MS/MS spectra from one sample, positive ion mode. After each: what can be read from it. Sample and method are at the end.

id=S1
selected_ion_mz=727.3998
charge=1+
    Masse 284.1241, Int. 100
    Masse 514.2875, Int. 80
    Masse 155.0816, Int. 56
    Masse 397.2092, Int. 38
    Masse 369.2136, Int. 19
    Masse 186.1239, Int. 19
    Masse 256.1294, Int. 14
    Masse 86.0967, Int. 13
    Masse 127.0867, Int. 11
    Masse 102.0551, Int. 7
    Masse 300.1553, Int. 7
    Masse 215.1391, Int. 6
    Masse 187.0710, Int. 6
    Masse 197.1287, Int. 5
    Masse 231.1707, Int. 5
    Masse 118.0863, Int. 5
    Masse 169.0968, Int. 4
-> Likely formula C32H54N8O11 ([M+H]+, ion C32H55N8O11+). Likely class: Carboxylic acids and derivatives. Retention time: 2.3 min.
Ranked candidates for C32H54N8O11 [M+H]+: CCC(C)C(NC(=O)C(CCC(=O)O)NC(=O)CNC(=O)C1CCCN1C(=O)C(NC(=O)C(N)CC(N)=O)C(C)C)C(=O)NC(C(=O)O)C(C)C (in silico) (0.08); CC(C)CC(NC(=O)C(CCC(=O)O)NC(=O)CNC(=O)C1CCCN1C(=O)C(NC(=O)C(N)CC(N)=O)C(C)C)C(=O)NC(C(=O)O)C(C)C (in silico) (0.03); something else (0.89)
Annotated peaks: m/z 514.2875 C23H40N5O8+; m/z 300.1553 C13H22N3O5+; m/z 284.1241 C12H18N3O5+; m/z 231.1707 C11H23N2O3+; m/z 215.1391 C10H19N2O3+; m/z 197.1287 C10H17N2O2+; m/z 187.0710 C7H11N2O4+; m/z 186.1239 C8H16N3O2+; m/z 169.0968 C8H13N2O2+; m/z 155.0816 C7H11N2O2+; m/z 127.0867 C6H11N2O+; m/z 118.0863 C5H12NO2+; m/z 102.0551 C4H8NO2+; m/z 86.0967 C5H12N+

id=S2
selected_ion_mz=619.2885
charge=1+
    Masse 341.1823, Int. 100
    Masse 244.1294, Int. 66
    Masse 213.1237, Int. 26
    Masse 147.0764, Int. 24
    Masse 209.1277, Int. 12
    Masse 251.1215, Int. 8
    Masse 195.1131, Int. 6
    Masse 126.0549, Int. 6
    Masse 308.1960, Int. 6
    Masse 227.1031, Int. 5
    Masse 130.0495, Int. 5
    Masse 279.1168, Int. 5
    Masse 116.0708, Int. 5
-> Likely formula C29H42N6O7S ([M+H]+, ion C29H43N6O7S+). Likely class: Polypeptides. Retention time: 2.3 min.
Ranked candidates for C29H42N6O7S [M+H]+: CSCCC(N)C(=O)NC(Cc1ccccc1)C(=O)N1CCCC1C(=O)N1CCCC1C(=O)NC(CCC(N)=O)C(=O)O (in silico) (0.22); something else (0.78)
Annotated peaks: m/z 341.1823 C15H25N4O5+; m/z 251.1215 C13H19N2OS+; m/z 244.1294 C10H18N3O4+; m/z 213.1237 C10H17N2O3+; m/z 209.1277 C11H17N2O2+; m/z 195.1131 C10H15N2O2+; m/z 147.0764 C5H11N2O3+; m/z 130.0495 C5H8NO3+; m/z 126.0549 C6H8NO2+; m/z 116.0708 C5H10NO2+

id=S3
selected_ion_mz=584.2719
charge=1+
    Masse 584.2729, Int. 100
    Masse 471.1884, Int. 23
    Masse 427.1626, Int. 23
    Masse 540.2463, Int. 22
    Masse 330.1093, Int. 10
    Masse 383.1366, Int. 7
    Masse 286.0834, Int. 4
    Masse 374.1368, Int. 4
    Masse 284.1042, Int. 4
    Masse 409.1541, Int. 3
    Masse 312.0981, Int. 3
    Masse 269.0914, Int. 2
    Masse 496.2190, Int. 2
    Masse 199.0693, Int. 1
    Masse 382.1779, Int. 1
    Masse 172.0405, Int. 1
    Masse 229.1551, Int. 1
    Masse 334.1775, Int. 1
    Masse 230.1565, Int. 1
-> Likely formula C24H43N5O8S ([M+Na]+, ion C24H43N5NaO8S+). Retention time: 2.3 min.
Annotated peaks: m/z 584.2729 C24H43N5NaO8S+ precursor; m/z 496.2190 C20H35N5NaO6S+; m/z 471.1884 C18H32N4NaO7S+; m/z 230.1565 C12H24NOS+; m/z 229.1551 C11H21N2O3+; m/z 199.0693 C6H12N2NaO4+; m/z 172.0405 C5H11NNaO2S+

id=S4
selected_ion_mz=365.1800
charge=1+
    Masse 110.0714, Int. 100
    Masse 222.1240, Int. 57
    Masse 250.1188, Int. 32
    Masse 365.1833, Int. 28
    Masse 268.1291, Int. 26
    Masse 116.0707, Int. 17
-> Likely formula C17H24N4O5 ([M+H]+, ion C17H25N4O5+). Likely class: Carboxylic acids and derivatives. Retention time: 2.4 min.
Annotated peaks: m/z 365.1833 C17H25N4O5+ precursor; m/z 268.1291 C12H18N3O4+; m/z 250.1188 C12H16N3O3+; m/z 222.1240 C11H16N3O2+; m/z 116.0707 C5H10NO2+; m/z 110.0714 C5H8N3+

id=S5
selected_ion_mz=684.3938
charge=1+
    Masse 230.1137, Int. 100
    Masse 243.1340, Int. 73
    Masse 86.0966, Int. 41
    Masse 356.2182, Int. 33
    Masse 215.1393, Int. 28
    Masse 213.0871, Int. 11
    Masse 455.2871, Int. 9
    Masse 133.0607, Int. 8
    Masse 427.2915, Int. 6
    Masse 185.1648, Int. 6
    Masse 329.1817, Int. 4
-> Likely formula C31H53N7O10 ([M+H]+, ion C31H54N7O10+). Likely class: Carboxylic acids and derivatives. Retention time: 2.4 min.
Annotated peaks: m/z 243.1340 C11H19N2O4+; m/z 230.1137 C9H16N3O4+; m/z 215.1393 C10H19N2O3+; m/z 213.0871 C9H13N2O4+; m/z 185.1648 C10H21N2O+; m/z 133.0607 C4H9N2O3+; m/z 86.0966 C5H12N+

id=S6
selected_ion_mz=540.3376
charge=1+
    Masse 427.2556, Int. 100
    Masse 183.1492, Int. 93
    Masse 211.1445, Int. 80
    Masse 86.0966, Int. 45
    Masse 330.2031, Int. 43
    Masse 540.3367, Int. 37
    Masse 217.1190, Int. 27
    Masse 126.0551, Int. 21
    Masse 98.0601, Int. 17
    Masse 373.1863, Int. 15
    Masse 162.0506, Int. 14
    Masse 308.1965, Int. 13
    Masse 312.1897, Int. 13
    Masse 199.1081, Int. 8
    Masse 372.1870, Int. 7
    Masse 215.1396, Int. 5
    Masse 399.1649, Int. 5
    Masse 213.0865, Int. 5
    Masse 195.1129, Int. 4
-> Likely formula C26H45N5O7 ([M+H]+, ion C26H46N5O7+). Retention time: 2.4 min.
Ranked candidates for C26H45N5O7 [M+H]+: CCC(C)C(N)C(=O)N1CCCC1C(=O)N1CCCC1C(=O)NC(CC(C)C)C(=O)NC(C(=O)O)C(C)O (0.46); CCC(C)C(N)C(=O)N1CCCC1C(=O)N1CCCC1C(=O)NC(C(=O)NC(C(=O)O)C(C)O)C(C)CC (in silico) (0.04); CC(C)CC(N)C(=O)N1CCCC1C(=O)N1CCCC1C(=O)NC(CC(C)C)C(=O)NC(C(=O)O)C(C)O (in silico) (0.03); something else (0.47)
Annotated peaks: m/z 540.3367 C26H46N5O7+ precursor; m/z 427.2556 C20H35N4O6+; m/z 373.1863 C16H27N3O7+•; m/z 372.1870 C15H26N5O6+; m/z 330.2031 C15H28N3O5+; m/z 308.1965 C16H26N3O3+; m/z 217.1190 C9H17N2O4+; m/z 215.1396 C10H19N2O3+; m/z 213.0865 C9H13N2O4+; m/z 211.1445 C11H19N2O2+; m/z 199.1081 C9H15N2O3+; m/z 195.1129 C10H15N2O2+; m/z 183.1492 C10H19N2O+; m/z 162.0506 C4H8N3O4+; m/z 126.0551 C6H8NO2+; m/z 98.0601 C5H8NO+; m/z 86.0966 C5H12N+

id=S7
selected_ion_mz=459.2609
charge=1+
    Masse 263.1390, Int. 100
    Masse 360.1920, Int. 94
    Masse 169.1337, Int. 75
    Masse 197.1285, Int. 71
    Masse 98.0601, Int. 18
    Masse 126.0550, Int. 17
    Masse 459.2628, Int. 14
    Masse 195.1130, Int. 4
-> Likely formula C24H34N4O5 ([M+H]+, ion C24H35N4O5+). Likely class: Polypeptides. Retention time: 2.4 min.
Ranked candidates for C24H34N4O5 [M+H]+: CC(C)C(N)C(=O)N1CCCC1C(=O)N1CCCC1C(=O)NC(Cc1ccccc1)C(=O)O (in silico) (0.21); something else (0.79)
Annotated peaks: m/z 459.2628 C24H35N4O5+ precursor; m/z 360.1920 C19H26N3O4+; m/z 263.1390 C14H19N2O3+; m/z 197.1285 C10H17N2O2+; m/z 195.1130 C10H15N2O2+; m/z 169.1337 C9H17N2O+; m/z 126.0550 C6H8NO2+; m/z 98.0601 C5H8NO+

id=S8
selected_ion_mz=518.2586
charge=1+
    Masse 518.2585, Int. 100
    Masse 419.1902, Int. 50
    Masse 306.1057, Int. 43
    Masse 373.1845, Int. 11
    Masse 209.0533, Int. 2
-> Likely formula C23H37N5O7 ([M+Na]+, ion C23H37N5NaO7+). Likely class: Polypeptides. Retention time: 2.4 min.
Ranked candidates for C23H37N5O7 [M+Na]+: CCC(C)C(NC(=O)C1CCCN1C(=O)CNC(=O)C1CCC(=O)N1)C(=O)NC(C(=O)O)C(C)C (in silico) (0.15); CC(C)CC(NC(=O)C1CCCN1C(=O)CNC(=O)C1CCC(=O)N1)C(=O)NC(C(=O)O)C(C)C (in silico) (0.07); something else (0.78)
Annotated peaks: m/z 518.2585 C23H37N5NaO7+ precursor; m/z 419.1902 C18H28N4NaO6+; m/z 373.1845 C17H26N4NaO4+; m/z 209.0533 C7H10N2NaO4+

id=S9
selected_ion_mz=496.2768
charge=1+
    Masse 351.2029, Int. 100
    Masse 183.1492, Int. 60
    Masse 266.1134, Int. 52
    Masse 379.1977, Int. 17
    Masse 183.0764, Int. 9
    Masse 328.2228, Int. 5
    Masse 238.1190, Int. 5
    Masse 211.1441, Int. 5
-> Likely formula C23H37N5O7 ([M+H]+, ion C23H38N5O7+). Likely class: Polypeptides. Retention time: 2.4 min.
Ranked candidates for C23H37N5O7 [M+H]+: CCC(C)C(NC(=O)C1CCCN1C(=O)CNC(=O)C1CCC(=O)N1)C(=O)NC(C(=O)O)C(C)C (in silico) (0.15); CC(C)CC(NC(=O)C1CCCN1C(=O)CNC(=O)C1CCC(=O)N1)C(=O)NC(C(=O)O)C(C)C (in silico) (0.04); something else (0.81)
Annotated peaks: m/z 379.1977 C18H27N4O5+; m/z 351.2029 C17H27N4O4+; m/z 328.2228 C16H30N3O4+; m/z 266.1134 C12H16N3O4+; m/z 238.1190 C11H16N3O3+; m/z 211.1441 C11H19N2O2+; m/z 183.1492 C10H19N2O+; m/z 183.0764 C8H11N2O3+

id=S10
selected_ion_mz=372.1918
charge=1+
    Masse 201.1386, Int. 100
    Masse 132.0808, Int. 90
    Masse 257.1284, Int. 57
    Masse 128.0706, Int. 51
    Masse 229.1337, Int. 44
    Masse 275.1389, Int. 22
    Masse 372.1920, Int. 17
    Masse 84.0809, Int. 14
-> Likely formula C20H25N3O4 ([M+H]+, ion C20H26N3O4+). Likely class: Carboxylic acids and derivatives. Retention time: 2.4 min.
Annotated peaks: m/z 372.1920 C20H26N3O4+ precursor; m/z 275.1389 C15H19N2O3+; m/z 257.1284 C15H17N2O2+; m/z 229.1337 C14H17N2O+; m/z 201.1386 C13H17N2+; m/z 132.0808 C9H10N+; m/z 128.0706 C6H10NO2+; m/z 84.0809 C5H10N+

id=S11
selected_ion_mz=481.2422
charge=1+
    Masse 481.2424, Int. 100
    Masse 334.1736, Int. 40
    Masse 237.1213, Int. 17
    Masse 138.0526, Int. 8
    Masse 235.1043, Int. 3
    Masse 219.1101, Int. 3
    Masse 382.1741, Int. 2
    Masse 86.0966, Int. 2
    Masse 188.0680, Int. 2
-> Likely formula C24H34N4O5 ([M+Na]+, ion C24H34N4NaO5+). Retention time: 2.4 min.
Ranked candidates for C24H34N4O5 [M+Na]+: CC(C)C(N)C(=O)N1CCCC1C(=O)N1CCCC1C(=O)NC(Cc1ccccc1)C(=O)O (in silico) (0.22); something else (0.78)
Annotated peaks: m/z 481.2424 C24H34N4NaO5+ precursor; m/z 382.1741 C19H25N3NaO4+; m/z 334.1736 C15H25N3NaO4+; m/z 237.1213 C10H18N2NaO3+; m/z 219.1101 C10H16N2NaO2+; m/z 188.0680 C9H11NNaO2+; m/z 138.0526 C5H9NNaO2+; m/z 86.0966 C5H12N+

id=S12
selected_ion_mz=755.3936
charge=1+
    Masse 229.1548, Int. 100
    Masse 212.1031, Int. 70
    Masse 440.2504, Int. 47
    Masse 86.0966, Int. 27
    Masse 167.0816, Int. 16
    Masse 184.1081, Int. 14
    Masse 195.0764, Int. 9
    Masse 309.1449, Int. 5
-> Likely formula C33H54N8O12 ([M+H]+, ion C33H55N8O12+). Retention time: 2.4 min.
Annotated peaks: m/z 229.1548 C11H21N2O3+; m/z 212.1031 C9H14N3O3+; m/z 195.0764 C9H11N2O3+; m/z 184.1081 C8H14N3O2+; m/z 167.0816 C8H11N2O2+; m/z 86.0966 C5H12N+

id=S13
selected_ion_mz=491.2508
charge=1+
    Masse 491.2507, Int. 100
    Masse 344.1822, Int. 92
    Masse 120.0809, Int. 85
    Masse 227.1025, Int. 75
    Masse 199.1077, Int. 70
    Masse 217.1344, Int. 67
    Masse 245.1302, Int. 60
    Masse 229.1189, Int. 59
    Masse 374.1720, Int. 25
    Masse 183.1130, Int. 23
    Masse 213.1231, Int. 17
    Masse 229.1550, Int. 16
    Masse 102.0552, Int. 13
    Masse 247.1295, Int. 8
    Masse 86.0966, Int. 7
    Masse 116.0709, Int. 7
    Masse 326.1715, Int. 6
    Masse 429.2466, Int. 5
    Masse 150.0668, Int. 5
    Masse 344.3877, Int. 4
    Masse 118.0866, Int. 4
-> Likely formula C24H34N4O7 ([M+H]+, ion C24H35N4O7+). Likely class: Polypeptides. Retention time: 2.5 min.
Ranked candidates for C24H34N4O7 [M+H]+: CC(C)C(NC(=O)C(CCC(=O)O)NC(=O)C1CCCN1C(=O)C(N)Cc1ccccc1)C(=O)O (in silico) (0.23); something else (0.77)
Annotated peaks: m/z 491.2507 C24H35N4O7+ precursor; m/z 374.1720 C19H24N3O5+; m/z 344.1822 C15H26N3O6+; m/z 326.1715 C15H24N3O5+; m/z 247.1295 C10H19N2O5+; m/z 229.1550 C11H21N2O3+; m/z 229.1189 C10H17N2O4+; m/z 227.1025 C10H15N2O4+; m/z 217.1344 C13H17N2O+; m/z 213.1231 C10H17N2O3+; m/z 199.1077 C9H15N2O3+; m/z 183.1130 C9H15N2O2+; m/z 150.0668 C7H8N3O+; m/z 120.0809 C8H10N+; m/z 118.0866 C5H12NO2+; m/z 116.0709 C5H10NO2+; m/z 102.0552 C4H8NO2+; m/z 86.0966 C5H12N+

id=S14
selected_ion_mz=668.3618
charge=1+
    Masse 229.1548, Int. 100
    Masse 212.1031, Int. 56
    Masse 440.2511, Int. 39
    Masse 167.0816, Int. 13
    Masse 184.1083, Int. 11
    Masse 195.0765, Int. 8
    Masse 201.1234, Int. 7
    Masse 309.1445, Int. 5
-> Likely formula C30H49N7O10 ([M+H]+, ion C30H50N7O10+). Likely class: Peptidomimetics. Retention time: 2.5 min.
Annotated peaks: m/z 229.1548 C11H21N2O3+; m/z 212.1031 C9H14N3O3+; m/z 201.1234 C9H17N2O3+; m/z 195.0765 C9H11N2O3+; m/z 184.1083 C8H14N3O2+; m/z 167.0816 C8H11N2O2+

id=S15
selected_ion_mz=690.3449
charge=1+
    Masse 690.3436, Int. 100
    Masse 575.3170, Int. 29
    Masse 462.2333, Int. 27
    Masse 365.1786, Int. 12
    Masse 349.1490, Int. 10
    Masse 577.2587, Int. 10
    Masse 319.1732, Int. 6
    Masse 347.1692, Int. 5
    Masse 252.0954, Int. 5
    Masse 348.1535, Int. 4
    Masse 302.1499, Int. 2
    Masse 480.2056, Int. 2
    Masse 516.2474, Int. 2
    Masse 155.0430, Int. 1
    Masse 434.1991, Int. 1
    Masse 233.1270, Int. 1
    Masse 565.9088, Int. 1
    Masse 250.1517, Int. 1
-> Likely formula C30H49N7O10 ([M+Na]+, ion C30H49N7NaO10+). Retention time: 2.5 min.
Annotated peaks: m/z 690.3436 C30H49N7NaO10+ precursor; m/z 577.2587 C24H38N6NaO9+; m/z 302.1499 C16H20N3O3+; m/z 252.0954 C9H15N3NaO4+; m/z 233.1270 C11H18N2NaO2+; m/z 155.0430 C4H8N2NaO3+

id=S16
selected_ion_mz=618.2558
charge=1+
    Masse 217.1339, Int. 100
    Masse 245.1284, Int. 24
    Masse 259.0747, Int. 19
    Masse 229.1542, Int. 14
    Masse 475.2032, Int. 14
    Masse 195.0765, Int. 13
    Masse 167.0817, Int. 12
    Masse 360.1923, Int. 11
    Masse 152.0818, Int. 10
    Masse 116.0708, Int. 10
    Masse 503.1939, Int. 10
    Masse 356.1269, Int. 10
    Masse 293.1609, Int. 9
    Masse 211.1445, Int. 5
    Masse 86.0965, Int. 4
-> Likely formula C29H39N5O8S ([M+H]+, ion C29H40N5O8S+). Likely class: Polypeptides. Retention time: 2.5 min.
Ranked candidates for C29H39N5O8S [M+H]+: CS(=O)CCC(NC(=O)C1CCC(=O)N1)C(=O)N1CCCC1C(=O)NC(Cc1ccccc1)C(=O)N1CCCC1C(=O)O (in silico) (0.14); something else (0.86)
Annotated peaks: m/z 356.1269 C15H22N3O5S+; m/z 245.1284 C14H17N2O2+; m/z 229.1542 C11H21N2O3+; m/z 217.1339 C13H17N2O+; m/z 211.1445 C11H19N2O2+; m/z 195.0765 C9H11N2O3+; m/z 167.0817 C8H11N2O2+; m/z 152.0818 C7H10N3O+; m/z 116.0708 C5H10NO2+; m/z 86.0965 C5H12N+

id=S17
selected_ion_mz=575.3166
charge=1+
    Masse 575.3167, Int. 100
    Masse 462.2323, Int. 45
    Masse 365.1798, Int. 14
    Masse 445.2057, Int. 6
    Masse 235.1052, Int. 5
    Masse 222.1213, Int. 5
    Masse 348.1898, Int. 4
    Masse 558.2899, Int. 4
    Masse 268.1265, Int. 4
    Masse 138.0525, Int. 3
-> Likely formula C26H44N6O7 ([M+Na]+, ion C26H44N6NaO7+). Retention time: 2.5 min.
Ranked candidates for C26H44N6O7 [M+Na]+: CCC(C)C(NC(=O)C(N)CC(N)=O)C(=O)N1CCCC1C(=O)N1CCCC1C(=O)NC(CC(C)C)C(=O)O (0.43); CCC(C)C(NC(=O)C1CCCN1C(=O)C1CCCN1C(=O)C(NC(=O)C(N)CC(N)=O)C(C)CC)C(=O)O (in silico) (0.03); something else (0.54)
Annotated peaks: m/z 575.3167 C26H44N6NaO7+ precursor; m/z 558.2899 C26H41N5NaO7+; m/z 462.2323 C20H33N5NaO6+; m/z 445.2057 C20H30N4NaO6+; m/z 348.1898 C16H27N3NaO4+; m/z 235.1052 C10H16N2NaO3+; m/z 222.1213 C9H17N3NaO2+; m/z 138.0525 C5H9NNaO2+

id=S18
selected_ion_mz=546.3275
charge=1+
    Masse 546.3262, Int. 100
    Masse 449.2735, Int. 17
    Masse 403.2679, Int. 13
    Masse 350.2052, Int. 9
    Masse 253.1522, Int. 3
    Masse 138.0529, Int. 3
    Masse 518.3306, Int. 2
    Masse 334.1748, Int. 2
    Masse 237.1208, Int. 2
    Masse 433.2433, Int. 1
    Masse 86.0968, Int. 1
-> Likely formula C26H45N5O6 ([M+Na]+, ion C26H45N5NaO6+). Likely class: Polypeptides. Retention time: 2.5 min.
Ranked candidates for C26H45N5O6 [M+Na]+: CCC(C)C(N)C(=O)NC(C(=O)N1CCCC1C(=O)NC(C(=O)N1CCCC1C(=O)O)C(C)C)C(C)C (in silico) (0.13); CC(C)CC(NC(=O)C(N)C(C)C)C(=O)N1CCCC1C(=O)NC(C(=O)N1CCCC1C(=O)O)C(C)C (0.09); CC(C)CC(N)C(=O)NC(C(=O)N1CCCC1C(=O)NC(C(=O)N1CCCC1C(=O)O)C(C)C)C(C)C (in silico) (0.05); something else (0.73)
Annotated peaks: m/z 546.3262 C26H45N5NaO6+ precursor; m/z 518.3306 C25H45N5NaO5+; m/z 449.2735 C21H38N4NaO5+; m/z 403.2679 C20H36N4NaO3+; m/z 253.1522 C11H22N2NaO3+; m/z 237.1208 C10H18N2NaO3+; m/z 138.0529 C5H9NNaO2+; m/z 86.0968 C5H12N+

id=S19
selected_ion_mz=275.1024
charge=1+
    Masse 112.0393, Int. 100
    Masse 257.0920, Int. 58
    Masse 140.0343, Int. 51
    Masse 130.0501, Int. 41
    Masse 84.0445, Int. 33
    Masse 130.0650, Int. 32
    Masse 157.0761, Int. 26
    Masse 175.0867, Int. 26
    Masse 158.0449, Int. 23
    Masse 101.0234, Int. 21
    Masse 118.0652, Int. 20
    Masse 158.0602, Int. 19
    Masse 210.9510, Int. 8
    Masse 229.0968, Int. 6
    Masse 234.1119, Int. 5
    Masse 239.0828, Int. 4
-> Likely formula C14H14N2O4 ([M+H]+, ion C14H15N2O4+). Likely class: Indoles and derivatives. Retention time: 2.5 min.
Ranked candidates for C14H14N2O4 [M+H]+: O=C(O)CCC(=O)NCC(=O)c1c[nH]c2ccccc12 (in silico) (0.22); something else (0.78)
Annotated peaks: m/z 257.0920 C14H13N2O3+; m/z 239.0828 C14H11N2O2+; m/z 229.0968 C13H13N2O2+; m/z 175.0867 C10H11N2O+; m/z 158.0602 C10H8NO+; m/z 158.0449 C6H8NO4+; m/z 157.0761 C10H9N2+; m/z 140.0343 C6H6NO3+; m/z 130.0650 C9H8N+; m/z 130.0501 C5H8NO3+; m/z 118.0652 C8H8N+; m/z 112.0393 C5H6NO2+; m/z 101.0234 C4H5O3+; m/z 84.0445 C4H6NO+

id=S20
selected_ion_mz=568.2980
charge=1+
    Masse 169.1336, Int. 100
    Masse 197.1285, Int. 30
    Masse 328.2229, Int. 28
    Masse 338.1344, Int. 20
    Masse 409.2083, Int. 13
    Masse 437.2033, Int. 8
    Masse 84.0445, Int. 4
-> Likely formula C26H41N5O9 ([M+H]+, ion C26H42N5O9+). Likely class: Polypeptides. Retention time: 2.5 min.
Ranked candidates for C26H41N5O9 [M+H]+: CC(C)CC(NC(=O)C(NC(=O)C1CCCN1C(=O)C(CCC(=O)O)NC(=O)C1CCC(=O)N1)C(C)C)C(=O)O (in silico) (0.08); CCC(C)C(NC(=O)C(NC(=O)C1CCCN1C(=O)C(CCC(=O)O)NC(=O)C1CCC(=O)N1)C(C)C)C(=O)O (in silico) (0.03); something else (0.89)
Annotated peaks: m/z 437.2033 C20H29N4O7+; m/z 409.2083 C19H29N4O6+; m/z 338.1344 C15H20N3O6+; m/z 328.2229 C16H30N3O4+; m/z 197.1285 C10H17N2O2+; m/z 169.1336 C9H17N2O+; m/z 84.0445 C4H6NO+

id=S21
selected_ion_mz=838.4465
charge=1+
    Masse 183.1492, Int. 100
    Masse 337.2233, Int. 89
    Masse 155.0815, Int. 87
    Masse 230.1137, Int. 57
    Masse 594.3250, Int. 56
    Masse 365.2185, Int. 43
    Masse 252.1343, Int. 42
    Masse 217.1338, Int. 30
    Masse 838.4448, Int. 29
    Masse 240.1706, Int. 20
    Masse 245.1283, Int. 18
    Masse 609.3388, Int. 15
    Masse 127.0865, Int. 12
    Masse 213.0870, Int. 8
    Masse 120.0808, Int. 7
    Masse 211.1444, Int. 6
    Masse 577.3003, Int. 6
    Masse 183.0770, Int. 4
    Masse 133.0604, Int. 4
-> Likely formula C41H59N9O10 ([M+H]+, ion C41H60N9O10+). Likely class: Peptidomimetics. Retention time: 2.5 min.
Ranked candidates for C41H59N9O10 [M+H]+: CCC(C)C(NC(=O)C1CCCN1C(=O)CNC(=O)C1CCCN1C(=O)C(Cc1ccccc1)NC(=O)C1CCCN1)C(=O)N1CCCC1C(=O)NC(CC(N)=O)C(=O)O (0.45); CC(C)CC(NC(=O)C1CCCN1C(=O)CNC(=O)C1CCCN1C(=O)C(Cc1ccccc1)NC(=O)C1CCCN1)C(=O)N1CCCC1C(=O)NC(CC(N)=O)C(=O)O (in silico) (0.04); something else (0.51)
Annotated peaks: m/z 838.4448 C41H60N9O10+ precursor; m/z 252.1343 C12H18N3O3+; m/z 245.1283 C14H17N2O2+; m/z 240.1706 C12H22N3O2+; m/z 230.1137 C9H16N3O4+; m/z 217.1338 C13H17N2O+; m/z 213.0870 C9H13N2O4+; m/z 211.1444 C11H19N2O2+; m/z 183.1492 C10H19N2O+; m/z 183.0770 C8H11N2O3+; m/z 155.0815 C7H11N2O2+; m/z 133.0604 C4H9N2O3+; m/z 127.0865 C6H11N2O+; m/z 120.0808 C8H10N+

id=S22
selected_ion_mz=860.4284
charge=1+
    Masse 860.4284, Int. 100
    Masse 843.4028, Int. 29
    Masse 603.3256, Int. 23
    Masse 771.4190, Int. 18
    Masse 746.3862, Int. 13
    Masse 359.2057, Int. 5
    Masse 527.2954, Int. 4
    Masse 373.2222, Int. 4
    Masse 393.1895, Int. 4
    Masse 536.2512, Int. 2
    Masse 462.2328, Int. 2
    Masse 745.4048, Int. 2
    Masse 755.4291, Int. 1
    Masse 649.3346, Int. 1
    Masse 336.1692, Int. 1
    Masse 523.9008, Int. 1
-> Likely formula C41H59N9O10 ([M+Na]+, ion C41H59N9NaO10+). Likely class: Peptidomimetics. Retention time: 2.5 min.
Ranked candidates for C41H59N9O10 [M+Na]+: CCC(C)C(NC(=O)C1CCCN1C(=O)CNC(=O)C1CCCN1C(=O)C(Cc1ccccc1)NC(=O)C1CCCN1)C(=O)N1CCCC1C(=O)NC(CC(N)=O)C(=O)O (0.22); CC(C)CC(NC(=O)C1CCCN1C(=O)CNC(=O)C1CCCN1C(=O)C(Cc1ccccc1)NC(=O)C1CCCN1)C(=O)N1CCCC1C(=O)NC(CC(N)=O)C(=O)O (in silico) (0.09); something else (0.69)
Annotated peaks: m/z 860.4284 C41H59N9NaO10+ precursor; m/z 843.4028 C41H56N8NaO10+

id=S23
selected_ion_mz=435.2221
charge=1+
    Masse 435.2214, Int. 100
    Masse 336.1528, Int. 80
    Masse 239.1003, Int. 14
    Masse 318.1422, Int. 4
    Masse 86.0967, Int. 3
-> Likely formula C19H32N4O6 ([M+Na]+, ion C19H32N4NaO6+). Retention time: 2.6 min.
Annotated peaks: m/z 435.2214 C19H32N4NaO6+ precursor; m/z 336.1528 C14H23N3NaO5+; m/z 318.1422 C14H21N3NaO4+; m/z 239.1003 C9H16N2NaO4+; m/z 86.0967 C5H12N+

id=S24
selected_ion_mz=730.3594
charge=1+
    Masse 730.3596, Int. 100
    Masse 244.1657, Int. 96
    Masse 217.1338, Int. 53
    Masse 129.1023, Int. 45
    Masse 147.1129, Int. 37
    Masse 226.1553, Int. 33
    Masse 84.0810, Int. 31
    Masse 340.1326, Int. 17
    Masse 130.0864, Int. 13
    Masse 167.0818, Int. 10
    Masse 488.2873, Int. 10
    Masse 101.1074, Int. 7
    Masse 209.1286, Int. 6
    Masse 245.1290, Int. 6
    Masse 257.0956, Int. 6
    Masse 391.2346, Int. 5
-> Likely formula C35H51N7O8S ([M+H]+, ion C35H52N7O8S+). Likely class: Carboxylic acids and derivatives. Retention time: 2.6 min.
Annotated peaks: m/z 730.3596 C35H52N7O8S+ precursor; m/z 245.1290 C14H17N2O2+; m/z 244.1657 C11H22N3O3+; m/z 226.1553 C11H20N3O2+; m/z 217.1338 C13H17N2O+; m/z 209.1286 C11H17N2O2+; m/z 167.0818 C8H11N2O2+; m/z 147.1129 C6H15N2O2+; m/z 130.0864 C6H12NO2+; m/z 129.1023 C6H13N2O+; m/z 101.1074 C5H13N2+; m/z 84.0810 C5H10N+

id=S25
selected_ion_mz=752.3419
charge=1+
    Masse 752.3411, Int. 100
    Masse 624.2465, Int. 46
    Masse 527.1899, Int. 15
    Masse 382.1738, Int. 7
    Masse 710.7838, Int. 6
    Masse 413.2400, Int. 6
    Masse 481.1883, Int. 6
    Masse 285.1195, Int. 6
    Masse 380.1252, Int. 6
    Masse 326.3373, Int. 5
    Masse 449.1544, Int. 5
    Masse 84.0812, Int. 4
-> Likely formula C35H51N7O8S ([M+Na]+, ion C35H51N7NaO8S+). Likely class: Polypeptides. Retention time: 2.6 min.
Ranked candidates for C35H51N7O8S [M+Na]+: CSCCC(NC(=O)C1CCC(=O)N1)C(=O)N1CCCC1C(=O)NC(Cc1ccccc1)C(=O)N1CCCC1C(=O)NC(CCCCN)C(=O)O (in silico) (0.19); something else (0.81)
Annotated peaks: m/z 752.3411 C35H51N7NaO8S+ precursor; m/z 285.1195 C11H17N4O5+; m/z 84.0812 C5H10N+

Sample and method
Source: Bacillus
Instrument: Q Exactive
This injection: strain: 6639; medium: M solid medium; setting: 37 C incubation
Project: Bacillus 6639
Accession: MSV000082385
